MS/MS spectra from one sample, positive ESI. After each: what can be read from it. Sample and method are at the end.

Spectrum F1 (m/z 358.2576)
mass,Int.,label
55.0538,135,C4H7+
57.0695,270,C4H9+
60.0804,292,C3H10N+
67.0536,175,C5H7+
73.0462,182,
81.0693,706,C6H9+
82.0726,258,
85.0278,902,C4H5O2+
86.0312,198,
91.0567,210,
95.0848,659,C7H11+
96.0882,287,
137.1317,335,C10H17+
138.1351,288,
155.1420,229,C10H19O+
156.1455,257,
344.9756,999,
345.9763,264,
Result: acylcarnitine; CAR 12:1;O; C19H35NO5; [M+H]+. Elutes at 12.3 min.

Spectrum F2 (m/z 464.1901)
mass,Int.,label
84.0803,26,
85.0279,49,C4H5O2+
86.0959,21,
112.0751,39,
137.0591,128,C8H9O2+
175.0745,26,
203.0693,791,C12H11O3+
288.1581,999,C17H22NO3+
464.1893,60,C23H30NO9+ (precursor)
Result: Ion formula C23H30NO9+; adduct and structure open. Likely class: Organooxygen compounds. Estimated probability 1.00. Elutes at 12.3 min.

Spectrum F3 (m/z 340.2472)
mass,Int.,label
57.0330,22,
58.0646,45,C3H8N+
59.0724,67,
60.0803,119,C3H10N+
67.0536,30,
81.0691,55,C6H9+
85.0276,999,C4H5O2+
91.0564,23,
95.0847,77,C7H11+
137.1315,29,
144.1009,34,
161.1314,26,
179.1421,25,
281.1737,33,
340.2473,174,C19H34NO4+ (precursor)
Result: Level 3: CAR 12:2 | C19H33NO4 | [M+H]+. Elutes at 12.3 min.

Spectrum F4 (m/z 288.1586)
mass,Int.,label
69.0696,82,C5H9+
84.0804,47,C5H10N+
86.0960,38,
88.0753,29,
106.0858,43,C4H12NO2+
112.0752,74,C6H10NO+
115.0538,69,C9H7+
137.0592,356,C8H9O2+
143.0487,110,C10H7O+
147.0800,33,
151.0986,24,
160.0514,66,
161.0591,41,C10H9O2+
171.0435,74,C11H7O2+
175.0749,96,C11H11O2+
188.0464,43,
203.0697,999,C12H11O3+
288.1586,299,C17H22NO3+ (precursor)
Result: Ion formula C17H22NO3+; adduct and structure open. Likely class: Phenols. Estimated probability 1.00. Elutes at 12.3 min.

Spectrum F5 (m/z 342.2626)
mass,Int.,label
60.0803,107,C3H10N+
85.0276,999,C4H5O2+
144.1011,28,
163.1474,22,
181.1580,21,
283.1898,44,
342.2631,138,C19H36NO4+ (precursor)
Result: Fragments are those of a acylcarnitine. Mass fits CAR 12:1, C19H35NO4, as [M+H]+. Elutes at 12.3 min.

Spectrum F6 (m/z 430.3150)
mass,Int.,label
60.0802,199,C3H10N+
73.0460,79,
81.0690,43,C6H9+
85.0275,999,C4H5O2+
91.0564,100,
95.0846,51,C7H11+
109.1003,50,C8H13+
121.1001,48,C9H13+
135.1157,35,
144.1008,56,C7H14NO2+
167.0541,48,C5H11O6+
205.1938,45,C15H25+
223.2045,53,C15H27O+
259.1889,58,C14H27O4+
287.2200,207,C16H31O4+
325.2361,33,
360.0276,64,
430.3145,582,C23H44NO6+ (precursor)
Result: acylcarnitine; CAR 16:1;O2; C23H43NO6; [M+H]+. Elutes at 12.4 min.

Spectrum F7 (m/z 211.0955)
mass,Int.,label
79.0538,43,C6H7+
91.0538,59,C7H7+
95.0487,30,C6H7O+
103.0538,41,C8H7+
105.0694,175,C8H9+
120.0565,29,
121.0642,62,C8H9O+
135.0799,73,C9H11O+
150.0669,59,
151.0747,999,C9H11O2+
165.0904,623,C10H13O2+
193.0853,140,C11H13O3+
196.0990,22,
Result: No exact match. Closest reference: 46-dimethylcurvulinic acid, CC(=O)c1c(O)c(C)c(O)c(C)c1CC(=O)O ([M+H]+ 239.0914), shifted by -27.9949 (-CO). So [M+H]+ of C11H14O4. The link is tentative. Elutes at 12.4 min.

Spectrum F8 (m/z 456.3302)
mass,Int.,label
60.0806,269,C3H10N+
67.0540,59,C5H7+
69.0696,46,C5H9+
81.0695,92,C6H9+
83.0852,55,C6H11+
85.0280,999,C4H5O2+
93.0695,64,C7H9+
95.0851,70,C7H11+
107.0851,57,C8H11+
121.1007,171,C9H13+
135.1163,144,C10H15+
144.1014,90,C7H14NO2+
149.1320,45,C11H17+
277.2154,210,
280.1958,94,
361.2361,56,
379.2466,73,C22H35O5+
456.3299,761,C25H46NO6+ (precursor)
Result: Fragments are those of a acylcarnitine. Mass fits CAR 18:2;O2, C25H45NO6, as [M+H]+. Elutes at 12.4 min.

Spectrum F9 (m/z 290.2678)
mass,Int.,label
56.0493,185,C3H6N+
57.0697,192,C4H9+
58.0649,141,C3H8N+
60.0442,44,C2H6NO+
71.0852,61,C5H11+
74.0597,183,C3H8NO+
88.0753,362,C4H10NO+
118.0857,100,C5H12NO2+
122.0806,139,C4H12NO3+
168.1013,46,
201.0538,160,
242.2469,850,C15H32NO+
249.0962,42,
267.1070,65,
267.2053,42,
272.2577,44,
277.0909,72,
290.2679,999,C16H36NO3+ (precursor)
Result: Ion formula C16H36NO3+; adduct and structure open. Likely class: Organonitrogen compounds. Estimated probability 0.99. Elutes at 12.4 min.

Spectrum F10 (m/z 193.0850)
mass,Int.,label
79.0538,138,C6H7+
91.0537,204,C7H7+
95.0486,98,C6H7O+
103.0537,103,C8H7+
105.0693,364,C8H9+
119.0850,63,C9H11+
120.0563,55,
121.0642,90,C8H9O+
130.9241,52,
133.0642,68,C9H9O+
133.1006,54,
135.0798,123,C9H11O+
150.0668,93,
151.0747,999,C9H11O2+
165.0904,632,C10H13O2+
178.0615,80,
178.0773,70,
193.0854,325,C11H13O3+ (precursor)
Result: Ion formula C11H13O3+; adduct and structure open. Estimated probability 1.00. Elutes at 12.4 min.

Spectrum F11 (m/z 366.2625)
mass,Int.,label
55.0538,21,
60.0803,139,C3H10N+
67.0536,31,
69.0693,29,
81.0692,45,C6H9+
85.0276,999,C4H5O2+
95.0848,42,C7H11+
109.1003,36,
123.1159,25,
144.1010,40,
189.1628,40,C14H21+
Result: Ion formula C21H36NO4+; adduct and structure open. Likely class: Fatty Acyls. Estimated probability 0.97. Elutes at 12.4 min.

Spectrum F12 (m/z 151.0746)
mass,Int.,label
56.9418,131,
65.0381,263,C5H5+
67.0537,294,C5H7+
77.0379,141,C6H5+
78.0458,235,C6H6+•
79.0536,245,C6H7+
81.0693,243,C6H9+
91.0535,999,C7H7+
95.0484,665,C6H7O+
95.0848,157,C7H11+
104.9626,187,
105.0440,219,
105.0692,209,C8H9+
108.0562,165,C7H8O+•
109.0641,151,C7H9O+
121.0640,293,C8H9O+
123.0797,243,C8H11O+
151.0745,631,C9H11O2+ (precursor)
Result: Ion formula C9H11O2+; adduct and structure open. Likely class: Benzene and substituted derivatives. Estimated probability 1.00. Elutes at 12.4 min.

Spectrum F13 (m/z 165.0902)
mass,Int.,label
55.0539,215,C4H7+
67.0537,823,C5H7+
68.9816,504,
79.0536,806,C6H7+
81.0693,994,C6H9+
86.9921,582,
91.0536,672,C7H7+
95.0485,496,C6H7O+
95.0849,673,C7H11+
103.0536,470,C8H7+
105.0026,809,
105.0692,999,C8H9+
109.1006,289,C8H13+
119.0183,671,
119.0849,319,C9H11+
123.0798,241,C8H11O+
134.9245,547,
165.0901,898,C10H13O2+ (precursor)
Result: Ion formula C10H13O2+; adduct and structure open. Estimated probability 0.99. Elutes at 12.4 min.

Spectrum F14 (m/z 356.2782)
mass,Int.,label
55.0537,27,
60.0802,118,C3H10N+
69.0692,29,
83.0847,32,
85.0276,999,C4H5O2+
97.1003,38,
144.1008,32,
297.2045,59,C17H29O4+
356.2780,211,C20H38NO4+ (precursor)
Result: Lipid: CAR 13:1 (C20H37NO4, [M+H]+). Elutes at 12.4 min.

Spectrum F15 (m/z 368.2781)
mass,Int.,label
60.0803,116,C3H10N+
85.0277,814,C4H5O2+
86.0311,144,
95.0847,62,C7H11+
100.0750,184,C5H10NO+
106.0644,999,C7H8N+
120.0800,352,C8H10N+
130.0644,292,C9H8N+
158.0593,256,C10H8NO+
176.0699,193,C10H10NO2+
182.0595,62,
200.0699,389,
208.1115,69,
246.0755,70,
254.1169,86,
305.1279,112,
310.2737,96,
323.1394,65,
Result: Ion formula C21H38NO4+; adduct and structure open. Likely class: Fatty Acyls. Estimated probability 1.00. Elutes at 12.4 min.

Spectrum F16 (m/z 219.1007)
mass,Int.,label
77.0379,382,C6H5+
91.0535,45,C7H7+
95.0483,999,C6H7O+
105.0439,344,
107.0483,94,
117.0689,164,C9H9+
119.0847,60,C9H11+
121.1002,39,
131.0845,39,
140.9995,315,
145.1002,359,C11H13+
146.0716,44,
155.0846,313,C12H11+
163.0743,353,C10H11O2+
173.0951,534,C12H13O+
191.1056,118,C12H15O2+
203.1419,184,
219.1003,261,C13H15O3+ (precursor)
Result: Ion formula C13H15O3+; adduct and structure open. Estimated probability 1.00. Elutes at 12.4 min.

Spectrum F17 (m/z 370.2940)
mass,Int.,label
60.0803,145,C3H10N+
61.0838,24,
69.0694,25,
73.0462,48,
85.0277,999,C4H5O2+
86.0311,222,
91.0566,43,
144.1013,22,
285.0084,24,
312.2238,44,
Result: Ion formula C21H40NO4+; adduct and structure open. Likely class: Fatty Acyls. Estimated probability 1.00. Elutes at 12.4 min.

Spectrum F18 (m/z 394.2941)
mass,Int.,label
55.0536,49,C4H7+
60.0801,192,C3H10N+
67.0534,70,C5H7+
69.0691,67,C5H9+
79.0533,56,C6H7+
81.0689,71,C6H9+
85.0274,999,C4H5O2+
93.0688,100,C7H9+
95.0843,73,C7H11+
107.0843,53,C8H11+
109.0999,49,C8H13+
121.0999,73,C9H13+
135.1155,34,
144.1005,50,C7H14NO2+
191.1776,50,C14H23+
335.2178,43,
336.1454,36,
394.2912,326,C23H40NO4+ (precursor)
Result: CAR 16:3, C23H39NO4, [M+H]+; acylcarnitine by its class-specific fragments. Elutes at 12.4 min.

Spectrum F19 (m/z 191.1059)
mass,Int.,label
67.0537,26,
79.0536,36,
91.0535,210,C7H7+
93.0691,36,
105.0691,91,C8H9+
107.0484,209,C7H7O+
107.0845,31,
115.0535,76,C9H7+
117.0690,999,C9H9+
118.0768,110,C9H10+•
119.0847,83,C9H11+
121.0640,24,
130.0767,60,
131.0845,37,
135.0795,36,
145.1003,621,C11H13+
163.0744,143,C10H11O2+
191.1058,130,C12H15O2+ (precursor)
Result: Ion formula C12H15O2+; adduct and structure open. May be an in-source fragment. Estimated probability 1.00. Elutes at 12.4 min.

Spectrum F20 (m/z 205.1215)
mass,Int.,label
55.0539,147,C4H7+
79.0537,28,
91.0536,305,C7H7+
105.0692,106,C8H9+
107.0484,999,C7H7O+
115.0535,44,C9H7+
117.0691,841,C9H9+
118.0770,53,
119.0848,266,C9H11+
129.0691,26,
131.0848,170,C10H11+
135.0797,74,C9H11O+
145.0640,25,
145.1004,85,C11H13+
159.1160,615,C12H15+
163.0745,784,C10H11O2+
177.0903,87,C11H13O2+
205.1217,25,C13H17O2+ (precursor)
Result: Ion formula C13H17O2+; adduct and structure open. Likely class: Phenylpropanoic acids. May be an in-source fragment. Estimated probability 1.00. Elutes at 12.4 min.

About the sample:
Species: Homo sapiens
Acquired on: Orbitrap Fusion Lumos
Material: plasma (NIST SRM 1950)
Extract: cold ethanol protein precipitation
Method: C18 HSS T3, positive mode
Project: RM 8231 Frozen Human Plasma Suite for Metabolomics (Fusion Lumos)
